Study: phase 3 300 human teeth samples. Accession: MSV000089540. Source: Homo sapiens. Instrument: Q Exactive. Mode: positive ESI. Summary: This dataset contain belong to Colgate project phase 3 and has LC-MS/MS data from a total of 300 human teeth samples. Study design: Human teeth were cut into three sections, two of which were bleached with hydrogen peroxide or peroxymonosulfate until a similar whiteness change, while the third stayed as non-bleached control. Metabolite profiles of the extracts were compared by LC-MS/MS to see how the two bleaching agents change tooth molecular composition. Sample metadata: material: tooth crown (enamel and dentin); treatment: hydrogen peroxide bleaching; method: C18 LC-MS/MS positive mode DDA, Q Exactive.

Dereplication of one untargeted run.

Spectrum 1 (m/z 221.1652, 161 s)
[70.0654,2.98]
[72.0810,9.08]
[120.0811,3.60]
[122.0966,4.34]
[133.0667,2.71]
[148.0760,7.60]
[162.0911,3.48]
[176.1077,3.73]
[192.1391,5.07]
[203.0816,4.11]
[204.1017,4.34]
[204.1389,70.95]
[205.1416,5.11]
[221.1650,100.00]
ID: Likely formula C13H20N2O ([M+H]+, ion C13H21N2O+). Confidence 0.87.
Peaks:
  221.1650: C13H21N2O+ (precursor)
  204.1389: C13H18NO+
  192.1391: C12H18NO+
  176.1077: C11H14NO+
  162.0911: C10H12NO+
  148.0760: C9H10NO+
  122.0966: C8H12N+
  120.0811: C8H10N+
  72.0810: C4H10N+
  70.0654: C4H8N+

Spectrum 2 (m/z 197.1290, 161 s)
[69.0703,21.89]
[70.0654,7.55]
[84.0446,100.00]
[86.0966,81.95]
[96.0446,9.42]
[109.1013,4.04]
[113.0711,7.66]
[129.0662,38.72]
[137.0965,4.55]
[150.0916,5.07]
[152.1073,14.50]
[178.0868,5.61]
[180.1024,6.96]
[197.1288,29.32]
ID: Composition C10H17N2O2+; not identified further. Class: Carboxylic acids and derivatives. Confidence 0.93.
Peaks:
  197.1288: C10H17N2O2+ (precursor)
  180.1024: C10H14NO2+
  152.1073: C9H14NO+
  150.0916: C9H12NO+
  137.0965: C9H13O+
  129.0662: C5H9N2O2+
  113.0711: C5H9N2O+
  109.1013: C8H13+
  96.0446: C5H6NO+
  86.0966: C5H12N+
  84.0446: C4H6NO+
  70.0654: C4H8N+
  69.0703: C5H9+

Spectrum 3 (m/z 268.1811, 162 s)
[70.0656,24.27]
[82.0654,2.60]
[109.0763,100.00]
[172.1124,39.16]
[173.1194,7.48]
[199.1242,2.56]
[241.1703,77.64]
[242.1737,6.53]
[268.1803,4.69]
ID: Composition C17H22N3+; not identified further. Confidence 0.99.
Peaks:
  268.1803: C17H22N3+ (precursor)
  241.1703: C16H21N2+
  172.1124: C12H14N+
  109.0763: C6H9N2+
  70.0656: C4H8N+

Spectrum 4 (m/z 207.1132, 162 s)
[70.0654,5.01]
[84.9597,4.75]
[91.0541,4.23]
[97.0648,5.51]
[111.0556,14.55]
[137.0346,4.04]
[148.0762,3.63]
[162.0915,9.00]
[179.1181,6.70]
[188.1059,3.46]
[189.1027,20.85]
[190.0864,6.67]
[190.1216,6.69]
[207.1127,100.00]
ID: Composition C11H15N2O2+; not identified further. Confidence 0.99.
Peaks:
  207.1127: C11H15N2O2+ (precursor)
  190.0864: C11H12NO2+
  189.1027: C11H13N2O+
  179.1181: C10H15N2O+
  162.0915: C10H12NO+
  148.0762: C9H10NO+
  137.0346: C6H5N2O2+
  111.0556: C5H7N2O+
  97.0648: C6H9O+
  91.0541: C7H7+
  70.0654: C4H8N+

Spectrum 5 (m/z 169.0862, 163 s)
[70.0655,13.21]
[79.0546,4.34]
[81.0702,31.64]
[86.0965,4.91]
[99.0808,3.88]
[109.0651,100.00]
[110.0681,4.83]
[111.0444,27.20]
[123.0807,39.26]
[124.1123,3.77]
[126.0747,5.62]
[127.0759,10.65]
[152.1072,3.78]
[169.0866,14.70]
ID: Level 4: C9H13O3+.
Peaks:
  169.0866: C9H13O3+ (precursor)
  127.0759: C7H11O2+
  123.0807: C8H11O+
  111.0444: C6H7O2+
  109.0651: C7H9O+
  81.0702: C6H9+
  79.0546: C6H7+

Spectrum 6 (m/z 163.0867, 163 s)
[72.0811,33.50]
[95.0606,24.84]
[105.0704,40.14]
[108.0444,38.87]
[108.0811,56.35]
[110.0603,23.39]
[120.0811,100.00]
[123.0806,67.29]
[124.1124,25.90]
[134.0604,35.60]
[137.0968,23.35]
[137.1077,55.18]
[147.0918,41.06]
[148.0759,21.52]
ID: Composition C9H11N2O+; not identified further. Confidence 0.98.
Peaks:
  134.0604: C8H8NO+
  123.0806: C8H11O+
  120.0811: C8H10N+
  110.0603: C6H8NO+
  108.0811: C7H10N+
  108.0444: C6H6NO+
  105.0704: C8H9+
  95.0606: C5H7N2+

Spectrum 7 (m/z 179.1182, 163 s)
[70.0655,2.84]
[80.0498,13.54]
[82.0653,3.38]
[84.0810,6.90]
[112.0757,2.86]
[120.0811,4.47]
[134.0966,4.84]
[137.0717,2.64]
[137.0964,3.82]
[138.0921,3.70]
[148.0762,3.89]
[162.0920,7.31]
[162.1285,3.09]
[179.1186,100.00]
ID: Composition C10H15N2O+; not identified further. Confidence 0.99.
Peaks:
  179.1186: C10H15N2O+ (precursor)
  162.0920: C10H12NO+
  148.0762: C9H10NO+
  138.0921: C8H12NO+
  137.0964: C9H13O+
  137.0717: C7H9N2O+
  134.0966: C9H12N+
  120.0811: C8H10N+
  112.0757: C6H10NO+
  84.0810: C5H10N+
  82.0653: C5H8N+
  80.0498: C5H6N+
  70.0655: C4H8N+

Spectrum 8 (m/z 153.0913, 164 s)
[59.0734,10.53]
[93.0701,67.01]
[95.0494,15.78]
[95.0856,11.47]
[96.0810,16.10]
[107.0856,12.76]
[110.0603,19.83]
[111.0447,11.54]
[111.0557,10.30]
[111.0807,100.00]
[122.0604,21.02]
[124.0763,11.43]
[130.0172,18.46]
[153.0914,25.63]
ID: Composition C9H13O2+; not identified further. Confidence 0.99.
Peaks:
  153.0914: C9H13O2+ (precursor)
  111.0807: C7H11O+
  111.0447: C6H7O2+
  107.0856: C8H11+
  95.0856: C7H11+
  95.0494: C6H7O+
  93.0701: C7H9+

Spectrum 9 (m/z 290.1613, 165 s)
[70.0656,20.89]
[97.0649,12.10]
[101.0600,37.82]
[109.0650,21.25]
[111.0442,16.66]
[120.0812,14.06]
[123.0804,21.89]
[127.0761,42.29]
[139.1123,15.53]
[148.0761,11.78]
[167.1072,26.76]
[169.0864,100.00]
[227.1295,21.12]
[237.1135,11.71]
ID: Composition C13H24NO6+; not identified further. Confidence 0.98.
Peaks:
  237.1135: C13H17O4+
  169.0864: C9H13O3+
  167.1072: C10H15O2+
  139.1123: C9H15O+
  127.0761: C7H11O2+
  123.0804: C8H11O+
  111.0442: C6H7O2+
  109.0650: C7H9O+
  101.0600: C5H9O2+
  97.0649: C6H9O+

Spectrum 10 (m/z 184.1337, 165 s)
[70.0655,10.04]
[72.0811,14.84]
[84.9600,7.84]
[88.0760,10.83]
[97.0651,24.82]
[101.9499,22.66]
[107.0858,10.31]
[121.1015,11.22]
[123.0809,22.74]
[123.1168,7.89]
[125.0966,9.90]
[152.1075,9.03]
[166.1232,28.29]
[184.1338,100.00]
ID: Composition C10H18NO2+; not identified further. Confidence 0.98.
Peaks:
  184.1338: C10H18NO2+ (precursor)
  166.1232: C10H16NO+
  152.1075: C9H14NO+
  125.0966: C8H13O+
  123.1168: C9H15+
  123.0809: C8H11O+
  121.1015: C9H13+
  107.0858: C8H11+
  97.0651: C6H9O+
  88.0760: C4H10NO+
  72.0811: C4H10N+
  70.0655: C4H8N+

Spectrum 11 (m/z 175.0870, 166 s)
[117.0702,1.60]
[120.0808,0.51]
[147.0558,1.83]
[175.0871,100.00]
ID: Likely formula C10H10N2O ([M+H]+, ion C10H11N2O+). Confidence 0.91.
Peaks:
  175.0871: C10H11N2O+ (precursor)
  147.0558: C8H7N2O+
  120.0808: C8H10N+
  117.0702: C9H9+
Ranked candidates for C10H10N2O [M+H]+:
  3-ethoxyisoindol-1-imine, CCOC1=NC(=N)c2ccccc21 (18%)
  1-ethyl-1,8-naphthyridin-4-one, CCn1ccc(=O)c2cccnc21 (5%)
  none of these (77%)

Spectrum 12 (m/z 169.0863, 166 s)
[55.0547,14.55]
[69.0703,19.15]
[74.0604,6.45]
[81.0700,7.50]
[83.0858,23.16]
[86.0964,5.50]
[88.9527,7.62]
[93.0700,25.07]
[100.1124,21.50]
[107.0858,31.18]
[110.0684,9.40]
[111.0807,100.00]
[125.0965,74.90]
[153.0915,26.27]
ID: Composition C9H13O3+; not identified further. Confidence 1.00.
Peaks:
  125.0965: C8H13O+
  111.0807: C7H11O+
  107.0858: C8H11+
  93.0700: C7H9+
  83.0858: C6H11+
  81.0700: C6H9+
  69.0703: C5H9+
  55.0547: C4H7+

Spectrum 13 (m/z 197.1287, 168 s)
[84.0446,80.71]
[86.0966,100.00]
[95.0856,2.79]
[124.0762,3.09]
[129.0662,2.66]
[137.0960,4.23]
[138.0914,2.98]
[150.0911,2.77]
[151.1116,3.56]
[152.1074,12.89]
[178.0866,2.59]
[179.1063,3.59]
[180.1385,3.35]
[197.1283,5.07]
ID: Composition C10H17N2O2+; not identified further. Confidence 0.93.
Peaks:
  197.1283: C10H17N2O2+ (precursor)
  152.1074: C9H14NO+
  137.0960: C9H13O+
  86.0966: C5H12N+
  84.0446: C4H6NO+
Ranked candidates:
  N-(2-hydroxy-3-methylbutyl)-5-oxopyrrolidine-2-carboxamide, CC(C)C(O)CNC(=O)C1CCC(=O)N1 as [M+H-H2O]+ (6%)
  Fasoracetam, O=C1CCC(C(=O)N2CCCCC2)N1 as [M+H]+ (6%)
  N-(3-hydroxypentyl)-5-oxopyrrolidine-2-carboxamide, CCC(O)CCNC(=O)C1CCC(=O)N1 as [M+H-H2O]+ (3%)
  none of these (85%)

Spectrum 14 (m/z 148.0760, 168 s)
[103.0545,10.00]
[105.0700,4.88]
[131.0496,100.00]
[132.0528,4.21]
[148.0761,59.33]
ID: Composition C9H10NO+; not identified further. Confidence 1.00.
Peaks:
  148.0761: C9H10NO+ (precursor)
  131.0496: C9H7O+
  105.0700: C8H9+
  103.0545: C8H7+

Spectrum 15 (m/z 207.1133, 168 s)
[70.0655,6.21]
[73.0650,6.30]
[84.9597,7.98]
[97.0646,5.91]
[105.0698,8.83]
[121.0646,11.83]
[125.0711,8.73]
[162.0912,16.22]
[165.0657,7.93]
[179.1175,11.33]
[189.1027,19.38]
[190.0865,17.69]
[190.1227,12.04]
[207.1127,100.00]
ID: Likely formula C11H14N2O2 ([M+H]+, ion C11H15N2O2+). Confidence 0.82.
Peaks:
  207.1127: C11H15N2O2+ (precursor)
  190.0865: C11H12NO2+
  189.1027: C11H13N2O+
  179.1175: C10H15N2O+
  165.0657: C8H9N2O2+
  162.0912: C10H12NO+
  125.0711: C6H9N2O+
  121.0646: C8H9O+
  105.0698: C8H9+
  97.0646: C6H9O+
  73.0650: C4H9O+
  70.0655: C4H8N+

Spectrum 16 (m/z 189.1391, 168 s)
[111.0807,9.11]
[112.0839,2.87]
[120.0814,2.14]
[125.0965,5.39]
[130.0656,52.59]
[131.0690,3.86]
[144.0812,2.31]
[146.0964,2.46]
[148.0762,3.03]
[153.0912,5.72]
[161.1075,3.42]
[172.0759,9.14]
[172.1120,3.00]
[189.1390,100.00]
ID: Composition C12H17N2+; not identified further. Confidence 0.91.
Peaks:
  189.1390: C12H17N2+ (precursor)
  172.1120: C12H14N+
  161.1075: C10H13N2+
  146.0964: C10H12N+
  144.0812: C10H10N+
  130.0656: C9H8N+
  120.0814: C8H10N+

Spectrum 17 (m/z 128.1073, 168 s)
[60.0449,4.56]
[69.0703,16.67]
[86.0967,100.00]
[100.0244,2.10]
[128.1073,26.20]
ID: Composition C7H14NO+; not identified further. Confidence 0.99.
Peaks:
  128.1073: C7H14NO+ (precursor)
  86.0967: C5H12N+
  69.0703: C5H9+
  60.0449: C2H6NO+
Ranked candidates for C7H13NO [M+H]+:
  N-pent-4-enylacetamide, C=CCCCNC(C)=O (30%)
  N-[(E)-pent-2-en-2-yl]acetamide, CCC=C(C)NC(C)=O (3%)
  none of these (67%)

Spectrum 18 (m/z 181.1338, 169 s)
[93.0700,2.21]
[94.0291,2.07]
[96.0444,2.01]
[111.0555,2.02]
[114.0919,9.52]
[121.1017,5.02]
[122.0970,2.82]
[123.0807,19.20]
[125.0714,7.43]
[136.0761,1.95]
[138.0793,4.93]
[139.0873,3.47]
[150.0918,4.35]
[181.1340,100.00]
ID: Composition C10H17N2O+; not identified further. Confidence 0.99.
Peaks:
  181.1340: C10H17N2O+ (precursor)
  150.0918: C9H12NO+
  139.0873: C7H11N2O+
  138.0793: C7H10N2O+•
  136.0761: C8H10NO+
  125.0714: C6H9N2O+
  123.0807: C8H11O+
  122.0970: C8H12N+
  121.1017: C9H13+
  114.0919: C6H12NO+
  111.0555: C5H7N2O+
  96.0444: C5H6NO+
  94.0291: C5H4NO+
  93.0700: C7H9+

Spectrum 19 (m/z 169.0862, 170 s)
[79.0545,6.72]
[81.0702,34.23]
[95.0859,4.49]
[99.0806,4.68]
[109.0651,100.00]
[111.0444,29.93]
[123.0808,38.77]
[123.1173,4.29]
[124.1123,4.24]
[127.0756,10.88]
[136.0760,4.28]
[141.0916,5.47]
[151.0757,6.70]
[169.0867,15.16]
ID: Composition C9H13O3+; not identified further. Confidence 1.00.
Peaks:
  169.0867: C9H13O3+ (precursor)
  151.0757: C9H11O2+
  141.0916: C8H13O2+
  127.0756: C7H11O2+
  123.0808: C8H11O+
  111.0444: C6H7O2+
  109.0651: C7H9O+
  99.0806: C6H11O+
  95.0859: C7H11+
  81.0702: C6H9+
  79.0545: C6H7+

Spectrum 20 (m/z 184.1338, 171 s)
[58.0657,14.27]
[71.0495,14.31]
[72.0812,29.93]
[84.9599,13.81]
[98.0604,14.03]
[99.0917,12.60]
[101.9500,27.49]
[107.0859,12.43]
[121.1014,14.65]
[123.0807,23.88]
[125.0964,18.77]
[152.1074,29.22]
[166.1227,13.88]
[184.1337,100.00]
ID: Composition C10H18NO2+; not identified further. Confidence 1.00.
Peaks:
  184.1337: C10H18NO2+ (precursor)
  166.1227: C10H16NO+
  152.1074: C9H14NO+
  125.0964: C8H13O+
  123.0807: C8H11O+
  121.1014: C9H13+
  107.0859: C8H11+
  98.0604: C5H8NO+
  72.0812: C4H10N+
  71.0495: C4H7O+
  58.0657: C3H8N+
